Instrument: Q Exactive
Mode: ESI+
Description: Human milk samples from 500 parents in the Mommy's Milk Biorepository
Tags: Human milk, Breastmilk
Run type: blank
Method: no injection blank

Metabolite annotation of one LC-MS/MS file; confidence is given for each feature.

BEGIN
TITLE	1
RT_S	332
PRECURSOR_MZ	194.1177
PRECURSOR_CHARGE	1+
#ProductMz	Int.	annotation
58.0656	12	C3H8N+
59.0496	5	C3H7O+
60.0449	3	C2H6NO+
73.0287	2	C3H5O2+
89.0598	15
107.0489	3	C7H7O+ (C4H9NO lost)
127.0410	3
130.0170	5
135.0441	47	C8H7O2+ (C3H9N lost)
135.1169	10	C10H15+ (CHNO2 lost)
136.0472	3
156.9265	3
194.1176	100	C11H16NO2+ precursor
END
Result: Composition C11H16NO2+; not identified further. Estimated probability 0.99.
Structure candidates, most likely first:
(3-carboxyphenyl)methyl-trimethylazanium, C[N+](C)(C)Cc1cccc(C(=O)O)c1 as [M]+, p=22%
(4-carboxyphenyl)methyl-trimethylazanium, C[N+](C)(C)Cc1ccc(C(=O)O)cc1 as [M]+, p=17%
1,3-Benzodioxolylbutanamine, CCC(N)Cc1ccc2c(c1)OCO2 as [M+H]+, p=11%
C[N+](C)(C)CC(=O)c1ccc(O)cc1 as [M]+ (in silico), p=3%
something else, p=47%

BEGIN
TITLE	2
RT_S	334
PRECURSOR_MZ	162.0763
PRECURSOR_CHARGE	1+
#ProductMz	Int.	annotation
60.0449	6	C2H6NO+
61.0289	6	C2H5O2+
70.0655	11	C4H8N+ (C2H4O4 lost)
72.0447	7	C3H6NO+ (C3H6O3 lost)
73.0287	77	C3H5O2+ (C3H7NO2 lost)
85.0285	7	C4H5O2+ (C2H7NO2 lost)
96.0444	7	C5H6NO+ (CH6O3 lost)
97.0285	5	C5H5O2+ (CH7NO2 lost)
105.0335	8
116.0706	100	C5H10NO2+ (CH2O2 lost)
117.0740	6
134.0813	8	C5H12NO3+ (CO lost)
144.0657	19	C6H10NO3+ (H2O lost)
162.0760	15	C6H12NO4+ precursor
END
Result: Composition C6H12NO4+; not identified further. Estimated probability 1.00.

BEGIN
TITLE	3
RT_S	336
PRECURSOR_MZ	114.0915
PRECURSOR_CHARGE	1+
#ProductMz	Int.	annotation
55.0548	5	C4H7+ (C2H5NO lost)
58.0656	2	C3H8N+ (C3H4O lost)
69.0338	2	C4H5O+ (C2H7N lost)
69.0451	4
69.0702	3	C5H9+ (CH3NO lost)
70.0654	13	C4H8N+ (C2H4O lost)
71.0295	5
72.0811	32	C4H10N+ (C2H2O lost)
72.9375	3
74.0967	20
79.0545	4	C6H7+ (H2O + NH3 lost)
86.0602	9	C4H8NO+ (C2H4 lost)
96.0809	18	C6H10N+ (H2O lost)
114.0914	100	C6H12NO+ precursor
END
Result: Composition C6H12NO+; not identified further. Estimated probability 1.00.

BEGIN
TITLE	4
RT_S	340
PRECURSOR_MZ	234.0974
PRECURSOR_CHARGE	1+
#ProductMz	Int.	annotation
73.0287	100	C3H5O2+
74.0321	4
114.0909	3
124.0872	3
138.0547	3
148.1683	3
172.1372	3
173.0809	6	C8H13O4+ (CH3NO2 lost)
188.0918	44	C8H14NO4+ (CH2O2 lost)
189.0951	5
217.1069	5
218.1110	4
234.0972	19	C9H16NO6+ precursor
END
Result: Composition C9H16NO6+; not identified further. Likely class: Carboxylic acids and derivatives. Estimated probability 0.99.
Structure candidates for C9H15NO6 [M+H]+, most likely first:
2-[bis(2-formyloxyethyl)amino]ethyl formate, O=COCCN(CCOC=O)CCOC=O, p=42%
3-[bis(2-formyloxyethyl)amino]propanoic acid, O=COCCN(CCOC=O)CCC(=O)O, p=5%
3-[bis(2-carboxyethyl)amino]propanoic acid, O=C(O)CCN(CCC(=O)O)CCC(=O)O, p=4%
something else, p=49%

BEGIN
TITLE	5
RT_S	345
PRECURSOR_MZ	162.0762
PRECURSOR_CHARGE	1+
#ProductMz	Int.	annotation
60.0449	7	C2H6NO+
61.0289	7	C2H5O2+
70.0655	14	C4H8N+ (C2H4O4 lost)
72.0448	8	C3H6NO+ (C3H6O3 lost)
73.0287	87	C3H5O2+ (C3H7NO2 lost)
74.0604	6	C3H8NO+ (C3H4O3 lost)
85.0285	9	C4H5O2+ (C2H7NO2 lost)
96.0444	9	C5H6NO+ (CH6O3 lost)
105.0335	7
116.0707	100	C5H10NO2+ (CH2O2 lost)
117.0741	8
134.0813	12	C5H12NO3+ (CO lost)
144.0657	26	C6H10NO3+ (H2O lost)
162.0763	17	C6H12NO4+ precursor
END
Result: Composition C6H12NO4+; not identified further. Estimated probability 1.00.

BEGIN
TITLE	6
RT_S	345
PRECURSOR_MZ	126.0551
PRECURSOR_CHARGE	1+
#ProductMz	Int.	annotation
56.9653	1
80.0497	6	C5H6N+ (CH2O2 lost)
81.0337	4	C5H5O+ (CH3NO lost)
84.9599	26
102.9704	3
107.0605	3
108.0445	43	C6H6NO+ (H2O lost)
109.0285	2	C6H5O2+ (NH3 lost)
109.0479	3
126.0551	100	C6H8NO2+ precursor
END
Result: C6H8NO2+; most likely C6H7NO2 as [M+H]+. No structure assigned. Likely class: Phenols. Estimated probability 0.96.
Structure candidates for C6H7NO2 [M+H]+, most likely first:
4-aminobenzene-1,3-diol, Nc1ccc(O)cc1O, p=11%
4-Aminocatechol, Nc1ccc(O)c(O)c1, p=11%
3-aminobenzene-1,2-diol, Nc1cccc(O)c1O, p=7%
2-aminobenzene-1,3-diol, Nc1c(O)cccc1O, p=5%
aminohydroquinone, Nc1cc(O)ccc1O, p=4%
something else, p=62%

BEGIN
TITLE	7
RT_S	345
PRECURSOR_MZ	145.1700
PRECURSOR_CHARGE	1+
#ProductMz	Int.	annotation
62.9295	4
72.0812	5	C4H10N+ (C4H11N lost)
100.1122	100	C6H14N+ (C2H7N lost)
101.1155	7
103.9557	6
118.9674	4
121.9662	24
123.9645	8
END
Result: C8H21N2+; most likely C8H20N2 as [M+H]+. No structure assigned. Likely class: Organonitrogen compounds. Estimated probability 0.91.
Structure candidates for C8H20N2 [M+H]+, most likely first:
N,N'-diethylbutane-1,4-diamine, CCNCCCCNCC, p=32%
something else, p=68%

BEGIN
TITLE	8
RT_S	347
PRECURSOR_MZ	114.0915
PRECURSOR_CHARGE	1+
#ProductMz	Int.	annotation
55.0548	4	C4H7+ (C2H5NO lost)
69.0703	4	C5H9+ (CH3NO lost)
70.0655	12	C4H8N+ (C2H4O lost)
71.0295	5
72.0811	35	C4H10N+ (C2H2O lost)
72.9374	2
74.0604	2	C3H8NO+ (C3H4 lost)
74.0967	22
79.0545	3	C6H7+ (H2O + NH3 lost)
86.0603	7	C4H8NO+ (C2H4 lost)
96.0809	14	C6H10N+ (H2O lost)
97.0649	3	C6H9O+ (NH3 lost)
98.0966	3
114.0915	100	C6H12NO+ precursor
END
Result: Composition C6H12NO+; not identified further. Estimated probability 1.00.

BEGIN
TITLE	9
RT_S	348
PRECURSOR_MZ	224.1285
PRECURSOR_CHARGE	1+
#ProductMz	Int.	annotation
58.0656	18	C3H8N+
79.0545	15	C6H7+
91.0543	8	C7H7+
93.0700	37	C7H9+
113.9638	14
114.9563	9
117.9799	8
121.0648	21	C8H9O+
141.9587	11
155.9747	17
165.0548	37	C9H9O3+ (C3H9N lost)
177.9566	14
200.9724	9
224.1283	100	C12H18NO3+ precursor
END
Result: Composition C12H18NO3+; not identified further. Estimated probability 1.00.

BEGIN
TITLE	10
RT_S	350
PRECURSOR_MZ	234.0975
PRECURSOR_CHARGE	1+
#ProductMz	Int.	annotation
73.0288	100	C3H5O2+
74.0321	3
81.0336	4
101.0597	4	C5H9O2+
151.0753	3
173.0809	4
188.0918	35	C8H14NO4+ (CH2O2 lost)
215.0816	4
217.0977	6
217.1074	9
234.0973	19	C9H16NO6+ precursor
END
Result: Composition C9H16NO6+; not identified further. Likely class: Carboxylic acids and derivatives. Estimated probability 0.99.
Structure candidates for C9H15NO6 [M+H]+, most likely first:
2-[bis(2-formyloxyethyl)amino]ethyl formate, O=COCCN(CCOC=O)CCOC=O, p=42%
3-[bis(2-formyloxyethyl)amino]propanoic acid, O=COCCN(CCOC=O)CCC(=O)O, p=5%
3-[bis(2-carboxyethyl)amino]propanoic acid, O=C(O)CCN(CCC(=O)O)CCC(=O)O, p=4%
something else, p=49%

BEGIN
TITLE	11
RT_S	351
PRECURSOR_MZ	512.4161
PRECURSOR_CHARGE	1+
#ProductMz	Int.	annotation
57.0704	9	C4H9+
89.0598	100	C4H9O2+
90.0630	8
133.0860	67	C6H13O3+
134.0892	6
137.0552	5
177.1124	19	C8H17O4+
196.9492	5
229.8915	4
250.9221	5
305.9413	5
327.2019	30	C14H31O8+
328.2058	7
420.3369	5
END
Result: C26H58NO8+; most likely C26H54O8 as [M+NH4]+. No structure assigned. Likely class: Organooxygen compounds. Estimated probability 0.94.
Structure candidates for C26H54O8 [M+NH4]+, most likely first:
Dodecylheptaglycol, CCCCCCCCCCCCOCCOCCOCCOCCOCCOCCOCCO, p=30%
CCCCCCCCCCC(C)OCCOCCOCCOCCOCCOCCOCCO (in silico), p=5%
something else, p=65%

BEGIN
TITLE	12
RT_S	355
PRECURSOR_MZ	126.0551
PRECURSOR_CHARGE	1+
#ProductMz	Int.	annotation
80.0497	6	C5H6N+ (CH2O2 lost)
81.0337	6	C5H5O+ (CH3NO lost)
84.0445	2
84.9599	16
107.0605	4
108.0445	55	C6H6NO+ (H2O lost)
109.0478	3
126.0551	100	C6H8NO2+ precursor
END
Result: Composition C6H8NO2+; not identified further. Likely class: Phenols. Estimated probability 1.00.

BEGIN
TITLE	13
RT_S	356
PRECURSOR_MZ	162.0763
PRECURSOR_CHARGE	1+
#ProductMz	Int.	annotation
60.0449	10	C2H6NO+
61.0289	4
70.0655	8	C4H8N+ (C2H4O4 lost)
72.0812	4	C4H10N+ (C2H2O4 lost)
73.0287	100	C3H5O2+ (C3H7NO2 lost)
85.0286	8	C4H5O2+ (C2H7NO2 lost)
91.0391	4
96.0444	8	C5H6NO+ (CH6O3 lost)
105.0334	7
116.0707	92	C5H10NO2+ (CH2O2 lost)
126.0551	4	C6H8NO2+ (2 H2O lost)
134.0812	10	C5H12NO3+ (CO lost)
144.0656	20	C6H10NO3+ (H2O lost)
162.0761	25	C6H12NO4+ precursor
END
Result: Composition C6H12NO4+; not identified further. Estimated probability 1.00.

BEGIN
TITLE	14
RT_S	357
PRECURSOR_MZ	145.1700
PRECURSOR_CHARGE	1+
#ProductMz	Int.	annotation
62.9295	4
72.0811	4	C4H10N+ (C4H11N lost)
100.1122	100	C6H14N+ (C2H7N lost)
101.1155	6
103.9556	7
121.9662	23
123.9645	11
END
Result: C8H21N2+; most likely C8H20N2 as [M+H]+. No structure assigned. Likely class: Organonitrogen compounds. Estimated probability 0.91.
Structure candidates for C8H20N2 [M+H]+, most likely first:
N,N'-diethylbutane-1,4-diamine, CCNCCCCNCC, p=32%
something else, p=68%

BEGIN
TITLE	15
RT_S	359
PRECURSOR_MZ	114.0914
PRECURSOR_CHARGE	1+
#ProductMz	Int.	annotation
55.0548	7	C4H7+ (C2H5NO lost)
67.0295	3
69.0339	2	C4H5O+ (C2H7N lost)
69.0702	6	C5H9+ (CH3NO lost)
70.0655	8	C4H8N+ (C2H4O lost)
71.0295	2
72.0811	29	C4H10N+ (C2H2O lost)
74.0967	19
79.0544	4	C6H7+ (H2O + NH3 lost)
86.0602	5	C4H8NO+ (C2H4 lost)
96.0808	11	C6H10N+ (H2O lost)
97.0646	2	C6H9O+ (NH3 lost)
98.0964	2
114.0915	100	C6H12NO+ precursor
END
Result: Composition C6H12NO+; not identified further. Estimated probability 1.00.

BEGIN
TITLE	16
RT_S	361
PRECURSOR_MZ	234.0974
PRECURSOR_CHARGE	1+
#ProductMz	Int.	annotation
73.0287	100	C3H5O2+
188.0918	54	C8H14NO4+ (CH2O2 lost)
189.0949	4
217.0973	4
217.1065	4
234.0973	19	C9H16NO6+ precursor
END
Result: Composition C9H16NO6+; not identified further. Likely class: Carboxylic acids and derivatives. Estimated probability 0.99.
Structure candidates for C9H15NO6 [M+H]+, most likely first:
2-[bis(2-formyloxyethyl)amino]ethyl formate, O=COCCN(CCOC=O)CCOC=O, p=42%
3-[bis(2-formyloxyethyl)amino]propanoic acid, O=COCCN(CCOC=O)CCC(=O)O, p=5%
3-[bis(2-carboxyethyl)amino]propanoic acid, O=C(O)CCN(CCC(=O)O)CCC(=O)O, p=4%
something else, p=49%

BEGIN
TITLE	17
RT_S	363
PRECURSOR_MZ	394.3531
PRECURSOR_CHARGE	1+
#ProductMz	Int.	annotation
57.0704	4
71.0859	3
85.0649	4	C5H9O+
89.0598	96
90.0632	4
107.0703	9	C4H11O3+
133.0860	48
134.0894	4
151.0965	6	C6H15O4+
177.1123	9
195.1227	100	C8H19O5+
196.1261	7
END
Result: C21H48NO5+; most likely C21H44O5 as [M+NH4]+. No structure assigned. Likely class: Organooxygen compounds. Estimated probability 0.98.
Structure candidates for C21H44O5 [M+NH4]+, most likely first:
2-[2-[2-(2-tridecoxyethoxy)ethoxy]ethoxy]ethanol, CCCCCCCCCCCCCOCCOCCOCCOCCO, p=13%
2-[2-[2-(2-tridecan-7-yloxyethoxy)ethoxy]ethoxy]ethanol, CCCCCCC(CCCCCC)OCCOCCOCCOCCO, p=6%
CCCCCCCCCCCC(C)OCCOCCOCCOCCO (in silico), p=4%
something else, p=77%

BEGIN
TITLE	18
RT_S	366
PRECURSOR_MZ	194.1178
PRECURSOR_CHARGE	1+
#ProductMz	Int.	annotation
58.0657	15	C3H8N+
59.0497	7	C3H7O+
87.0442	5	C4H7O2+
89.0598	49
91.0728	3
91.8904	3
109.9587	3
125.9643	4
133.0860	11
135.0441	53	C8H7O2+ (C3H9N lost)
135.1166	16	C10H15+ (CHNO2 lost)
136.0474	4
172.9775	5
194.1177	100	C11H16NO2+ precursor
END
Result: Composition C11H16NO2+; not identified further. Estimated probability 1.00.
Structure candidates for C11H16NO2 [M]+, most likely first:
(4-carboxyphenyl)methyl-trimethylazanium, C[N+](C)(C)Cc1ccc(C(=O)O)cc1, p=15%
something else, p=85%

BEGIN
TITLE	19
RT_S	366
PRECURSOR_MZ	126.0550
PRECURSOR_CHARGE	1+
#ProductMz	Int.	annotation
80.0497	6	C5H6N+ (CH2O2 lost)
81.0337	4	C5H5O+ (CH3NO lost)
84.0446	2
84.9598	8
107.0604	4
108.0444	51	C6H6NO+ (H2O lost)
109.0478	3
126.0550	100	C6H8NO2+ precursor
END
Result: C6H8NO2+; most likely C6H7NO2 as [M+H]+. No structure assigned. Likely class: Phenols. Estimated probability 0.96.
Structure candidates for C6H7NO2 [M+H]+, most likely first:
4-aminobenzene-1,3-diol, Nc1ccc(O)cc1O, p=11%
4-Aminocatechol, Nc1ccc(O)c(O)c1, p=11%
3-aminobenzene-1,2-diol, Nc1cccc(O)c1O, p=7%
2-aminobenzene-1,3-diol, Nc1c(O)cccc1O, p=5%
aminohydroquinone, Nc1cc(O)ccc1O, p=4%
something else, p=62%

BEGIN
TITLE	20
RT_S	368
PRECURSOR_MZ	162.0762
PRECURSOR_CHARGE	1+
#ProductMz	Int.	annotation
61.0289	5	C2H5O2+
70.0655	10	C4H8N+ (C2H4O4 lost)
72.0447	9	C3H6NO+ (C3H6O3 lost)
73.0288	100	C3H5O2+ (C3H7NO2 lost)
85.0286	8	C4H5O2+ (C2H7NO2 lost)
86.0237	6	C3H4NO2+ (C3H8O2 lost)
96.0444	7	C5H6NO+ (CH6O3 lost)
97.0284	4
105.0336	4
116.0707	94	C5H10NO2+ (CH2O2 lost)
117.0740	6
134.0814	8	C5H12NO3+ (CO lost)
144.0658	21	C6H10NO3+ (H2O lost)
162.0764	15	C6H12NO4+ precursor
END
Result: Composition C6H12NO4+; not identified further. Estimated probability 1.00.

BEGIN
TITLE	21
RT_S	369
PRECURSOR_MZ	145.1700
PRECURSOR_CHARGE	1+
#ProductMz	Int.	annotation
62.9296	5
72.0812	4
100.1121	100	C6H14N+ (C2H7N lost)
101.1156	7
103.9556	7
105.9539	3
118.9674	5
121.9662	29
123.9645	11
END
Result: C8H21N2+; most likely C8H20N2 as [M+H]+. No structure assigned. Likely class: Organonitrogen compounds. Estimated probability 0.92.
Structure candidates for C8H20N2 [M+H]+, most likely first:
N,N'-diethylbutane-1,4-diamine, CCNCCCCNCC, p=32%
something else, p=68%

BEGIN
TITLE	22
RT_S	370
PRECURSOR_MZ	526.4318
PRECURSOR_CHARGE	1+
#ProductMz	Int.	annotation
87.0442	5	C4H7O2+
89.0599	100
90.0634	4
127.0195	5
133.0861	60
134.0894	8
177.1125	12
178.0012	4
202.9239	4
281.9464	5
286.1239	5
327.2004	20
357.6656	5
429.1878	6
END
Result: C27H60NO8+; most likely C27H56O8 as [M+NH4]+. No structure assigned. Likely class: Organooxygen compounds. Estimated probability 0.96.
Structure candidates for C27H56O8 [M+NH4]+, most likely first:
CCCCCCCCCCCCCOCCOCCOCCOCCOCCOCCOCCO, p=19%
CCCCCCCCCCCC(C)OCCOCCOCCOCCOCCOCCOCCO (in silico), p=10%
something else, p=71%

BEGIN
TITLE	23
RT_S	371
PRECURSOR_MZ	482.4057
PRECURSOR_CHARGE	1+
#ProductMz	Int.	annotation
57.0704	4
89.0598	100
90.0632	3
133.0860	55
177.1121	12
283.1753	43	C12H27O7+
284.1788	6
END
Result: C25H56NO7+; most likely C25H52O7 as [M+NH4]+. No structure assigned. Likely class: Organooxygen compounds. Estimated probability 0.91.
Structure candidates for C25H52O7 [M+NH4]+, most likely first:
CCCCCCCCCCCCCOCCOCCOCCOCCOCCOCCO, p=28%
CCCCCCCCCCCC(C)OCCOCCOCCOCCOCCOCCO (in silico), p=6%
something else, p=66%

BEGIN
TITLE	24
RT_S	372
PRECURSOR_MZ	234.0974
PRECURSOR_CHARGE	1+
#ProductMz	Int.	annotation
73.0287	100	C3H5O2+
111.0441	4
188.0918	48	C8H14NO4+ (CH2O2 lost)
217.0975	5
217.1071	9
234.0975	29	C9H16NO6+ precursor
END
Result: Composition C9H16NO6+; not identified further. Likely class: Carboxylic acids and derivatives. Estimated probability 0.99.
Structure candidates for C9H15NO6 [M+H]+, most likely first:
2-[bis(2-formyloxyethyl)amino]ethyl formate, O=COCCN(CCOC=O)CCOC=O, p=42%
3-[bis(2-formyloxyethyl)amino]propanoic acid, O=COCCN(CCOC=O)CCC(=O)O, p=5%
3-[bis(2-carboxyethyl)amino]propanoic acid, O=C(O)CCN(CCC(=O)O)CCC(=O)O, p=4%
something else, p=49%

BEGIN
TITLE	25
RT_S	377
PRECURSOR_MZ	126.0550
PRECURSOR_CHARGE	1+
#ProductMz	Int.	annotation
80.0497	6	C5H6N+ (CH2O2 lost)
81.0337	5	C5H5O+ (CH3NO lost)
84.0445	2
84.9599	8
107.0605	4
108.0445	50	C6H6NO+ (H2O lost)
109.0285	2
109.0479	3
126.0551	100	C6H8NO2+ precursor
END
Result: C6H8NO2+; most likely C6H7NO2 as [M+H]+. No structure assigned. Likely class: Phenols. Estimated probability 0.96.
Structure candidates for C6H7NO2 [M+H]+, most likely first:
4-aminobenzene-1,3-diol, Nc1ccc(O)cc1O, p=11%
4-Aminocatechol, Nc1ccc(O)c(O)c1, p=11%
3-aminobenzene-1,2-diol, Nc1cccc(O)c1O, p=7%
2-aminobenzene-1,3-diol, Nc1c(O)cccc1O, p=5%
aminohydroquinone, Nc1cc(O)ccc1O, p=4%
something else, p=62%

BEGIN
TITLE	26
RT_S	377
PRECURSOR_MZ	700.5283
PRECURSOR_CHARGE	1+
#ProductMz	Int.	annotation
67.0546	8	C5H7+
69.0703	10	C5H9+
81.0701	16	C6H9+
83.0858	6	C6H11+
86.0966	10	C5H12N+
93.0700	8	C7H9+
95.0856	15	C7H11+
97.1012	6	C7H13+
109.1014	5	C8H13+
184.0735	100	C5H15NO4P+
266.2843	7	C18H36N+
337.2740	41	C21H37O3+
338.2774	10
364.2620	13	C18H39NO4P+
END
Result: Composition C39H75NO7P+; not identified further. Likely class: Glycerophospholipids. Estimated probability 1.00.

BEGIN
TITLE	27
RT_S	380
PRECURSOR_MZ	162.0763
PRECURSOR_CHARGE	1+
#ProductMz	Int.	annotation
60.0449	5	C2H6NO+
61.0290	7	C2H5O2+
70.0656	14	C4H8N+ (C2H4O4 lost)
72.0448	5	C3H6NO+ (C3H6O3 lost)
73.0288	100	C3H5O2+ (C3H7NO2 lost)
74.0604	4	C3H8NO+ (C3H4O3 lost)
85.0286	6	C4H5O2+ (C2H7NO2 lost)
96.0445	10	C5H6NO+ (CH6O3 lost)
97.0286	5	C5H5O2+ (CH7NO2 lost)
116.0707	94	C5H10NO2+ (CH2O2 lost)
117.0742	8
134.0814	7	C5H12NO3+ (CO lost)
144.0657	13	C6H10NO3+ (H2O lost)
162.0764	15	C6H12NO4+ precursor
END
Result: Composition C6H12NO4+; not identified further. Estimated probability 1.00.

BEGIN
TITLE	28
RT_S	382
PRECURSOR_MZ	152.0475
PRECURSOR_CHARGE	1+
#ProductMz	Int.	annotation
58.0656	18	C3H8N+ (C3H3KO lost)
59.0735	29
89.0598	4
100.0244	2
102.0218	2
107.0606	3
108.0445	10
110.0601	2
124.0872	3
125.0711	11
126.0551	8
128.0195	7
135.0552	3
152.0474	100	C6H11KNO+ precursor
END
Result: Composition C6H11KNO+; not identified further. Another ion of the same compound would help confirm this. Estimated probability 0.92.

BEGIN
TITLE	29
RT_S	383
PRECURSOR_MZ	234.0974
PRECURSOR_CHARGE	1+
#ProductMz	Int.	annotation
73.0287	100	C3H5O2+
74.0321	4
116.0707	4	C5H10NO2+
188.0918	45	C8H14NO4+ (CH2O2 lost)
189.0956	4
217.0974	4
217.1073	4
234.0975	19	C9H16NO6+ precursor
END
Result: Composition C9H16NO6+; not identified further. Likely class: Carboxylic acids and derivatives. Estimated probability 0.99.
Structure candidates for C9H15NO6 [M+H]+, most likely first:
2-[bis(2-formyloxyethyl)amino]ethyl formate, O=COCCN(CCOC=O)CCOC=O, p=42%
3-[bis(2-formyloxyethyl)amino]propanoic acid, O=COCCN(CCOC=O)CCC(=O)O, p=5%
3-[bis(2-carboxyethyl)amino]propanoic acid, O=C(O)CCN(CCC(=O)O)CCC(=O)O, p=4%
something else, p=49%

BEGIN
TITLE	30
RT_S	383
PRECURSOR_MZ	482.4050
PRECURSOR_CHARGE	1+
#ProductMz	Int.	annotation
55.9979	4
82.0556	5
89.0598	100
133.0859	60
177.1122	22
215.8372	7
283.1754	47	C12H27O7+
284.1785	7
END
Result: C25H56NO7+; most likely C25H52O7 as [M+NH4]+. No structure assigned. Likely class: Organooxygen compounds. Estimated probability 0.93.
Structure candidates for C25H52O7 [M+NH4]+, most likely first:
CCCCCCCCCCCCCOCCOCCOCCOCCOCCOCCO, p=28%
CCCCCCCCCCCC(C)OCCOCCOCCOCCOCCOCCO (in silico), p=6%
something else, p=66%

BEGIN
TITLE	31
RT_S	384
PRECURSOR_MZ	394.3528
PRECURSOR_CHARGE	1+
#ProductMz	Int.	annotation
89.0598	100
107.0704	6	C4H11O3+
129.0726	4
133.0861	37
151.0966	14	C6H15O4+
177.1124	6
195.1228	88	C8H19O5+
196.1263	8
214.1667	4
305.8883	3
337.6713	3
362.9968	4
END
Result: C21H48NO5+; most likely C21H44O5 as [M+NH4]+. No structure assigned. Likely class: Organooxygen compounds. Estimated probability 0.98.
Structure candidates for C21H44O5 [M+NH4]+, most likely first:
2-[2-[2-(2-tridecoxyethoxy)ethoxy]ethoxy]ethanol, CCCCCCCCCCCCCOCCOCCOCCOCCO, p=13%
2-[2-[2-(2-tridecan-7-yloxyethoxy)ethoxy]ethoxy]ethanol, CCCCCCC(CCCCCC)OCCOCCOCCOCCO, p=6%
CCCCCCCCCCCC(C)OCCOCCOCCOCCO (in silico), p=4%
something else, p=77%

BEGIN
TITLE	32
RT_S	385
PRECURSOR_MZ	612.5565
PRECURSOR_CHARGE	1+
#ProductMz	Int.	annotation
57.0705	21	C4H9+
69.0703	15	C5H9+
71.0860	16	C5H11+
81.0699	14	C6H9+
83.0857	25	C6H11+
85.1013	19	C6H13+
89.0597	23
95.0856	30	C7H11+
109.1012	14	C8H13+
133.0863	10
313.2742	100	C19H37O3+
314.2770	15
339.2896	56	C21H39O3+
340.2938	18
END
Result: C37H74NO5+; most likely C37H70O5 as [M+NH4]+. No structure assigned. Likely class: Glycerolipids. Estimated probability 0.99.

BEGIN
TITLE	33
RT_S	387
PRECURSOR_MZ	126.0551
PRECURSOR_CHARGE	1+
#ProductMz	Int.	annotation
80.0498	6	C5H6N+ (CH2O2 lost)
81.0338	4	C5H5O+ (CH3NO lost)
84.0446	1
84.9599	4
107.0605	4
108.0445	47	C6H6NO+ (H2O lost)
109.0287	2
109.0478	4
126.0551	100	C6H8NO2+ precursor
END
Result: C6H8NO2+; most likely C6H7NO2 as [M+H]+. No structure assigned. Likely class: Phenols. Estimated probability 0.94.
Structure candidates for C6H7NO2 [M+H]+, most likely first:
4-aminobenzene-1,3-diol, Nc1ccc(O)cc1O, p=11%
4-Aminocatechol, Nc1ccc(O)c(O)c1, p=11%
3-aminobenzene-1,2-diol, Nc1cccc(O)c1O, p=7%
2-aminobenzene-1,3-diol, Nc1c(O)cccc1O, p=5%
aminohydroquinone, Nc1cc(O)ccc1O, p=4%
something else, p=62%
